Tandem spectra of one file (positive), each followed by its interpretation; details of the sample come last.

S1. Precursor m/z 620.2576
abundant [20-100%] | 183.065 [C9H11O4+]; 225.075 [C11H13O5+]
less abundant [5-20%] | 155.070 [C8H11O3+]; 163.076 [C10H11O2+]; 167.071 [C9H11O3+]; 195.065 [C10H11O4+]; 243.087 [C11H15O6+]; 179.070 [C10H11O3+]; 123.044 [C7H7O2+]; 132.102; 137.059 [C8H9O2+]
low abundance [0-5%] | 131.050 [C9H7O+]; 129.128 [C8H17O+]; 86.097
Ion C27H42NO15+, likely [M+NH4]+ of C27H38O15; structure open. Estimated probability 0.97. RT = 116 s.
Possible structures for C27H38O15 [M+NH4]+ (probability): COc1cc(C(O)C(CO)Oc2c(OC)cc(C(O)C(O)CO)cc2OC)ccc1OC1OC(CO)C(O)C(O)C1O (in silico): 9%; COc1cc(C(OC2OC(CO)C(O)C(O)C2O)C(CO)Oc2c(OC)cc(C(O)C(O)CO)cc2OC)ccc1O (in silico): 5%; something else: 86%

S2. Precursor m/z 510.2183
abundant [20-100%] | 151.075 [C9H11O2+]; 85.029 [C4H5O2+]; 145.050
less abundant [5-20%] | 163.060 [C6H11O5+]; 169.086 [C9H13O3+]; 127.039; 97.029 [C5H5O2+]; 91.039 [C3H7O3+]
low abundance [0-5%] | 100.113
Ion C21H36NO13+, likely [M+NH4]+ of C21H32O13; structure open. Estimated probability 0.98. RT = 196 s

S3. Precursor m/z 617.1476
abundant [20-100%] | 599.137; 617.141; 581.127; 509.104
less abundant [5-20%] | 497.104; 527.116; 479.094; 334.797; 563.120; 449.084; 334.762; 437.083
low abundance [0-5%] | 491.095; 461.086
No annotation. RT = 204 s

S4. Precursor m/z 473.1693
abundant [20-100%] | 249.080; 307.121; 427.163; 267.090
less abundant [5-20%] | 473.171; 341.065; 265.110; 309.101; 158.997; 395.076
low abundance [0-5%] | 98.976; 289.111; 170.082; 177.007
No confident match or formula. RT = 211 s

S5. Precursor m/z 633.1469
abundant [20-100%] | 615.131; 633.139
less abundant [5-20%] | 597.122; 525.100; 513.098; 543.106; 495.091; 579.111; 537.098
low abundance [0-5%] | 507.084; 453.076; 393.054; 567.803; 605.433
No confident match or formula. RT = 214 s

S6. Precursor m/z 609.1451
abundant [20-100%] | 471.092 [C23H19O11+ loss of C4H10O5]; 393.059; 365.065 [C20H13O7+]; 441.081 [C22H17O10+ loss of C5H12O6]; 423.071; 369.060 [C19H13O8+]; 495.093 [C25H19O11+ loss of C2H10O5]; 453.081; 339.050 [C18H11O7+]; 407.076; 341.065 [C18H13O7+]; 389.066; 311.055 [C17H11O6+]; 405.060
Ion C27H29O16+, likely [M+H]+ of C27H28O16; structure open. Estimated probability 1.00. RT = 216 s

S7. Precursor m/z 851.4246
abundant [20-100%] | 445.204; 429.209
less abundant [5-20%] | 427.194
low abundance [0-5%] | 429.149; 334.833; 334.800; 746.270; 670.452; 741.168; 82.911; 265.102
Unknown. RT = 218 s

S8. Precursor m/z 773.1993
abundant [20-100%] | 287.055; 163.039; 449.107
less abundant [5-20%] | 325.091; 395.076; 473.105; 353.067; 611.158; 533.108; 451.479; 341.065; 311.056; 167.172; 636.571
No confident match or formula. RT = 221 s

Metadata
Sample origin: Thalictrum dioicum
Instrument: Orbitrap Fusion
Study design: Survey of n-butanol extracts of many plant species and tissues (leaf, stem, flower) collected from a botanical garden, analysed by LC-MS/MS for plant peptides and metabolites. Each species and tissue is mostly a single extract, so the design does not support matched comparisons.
Material: leaf
Setting: botanical garden, adult live plants
Data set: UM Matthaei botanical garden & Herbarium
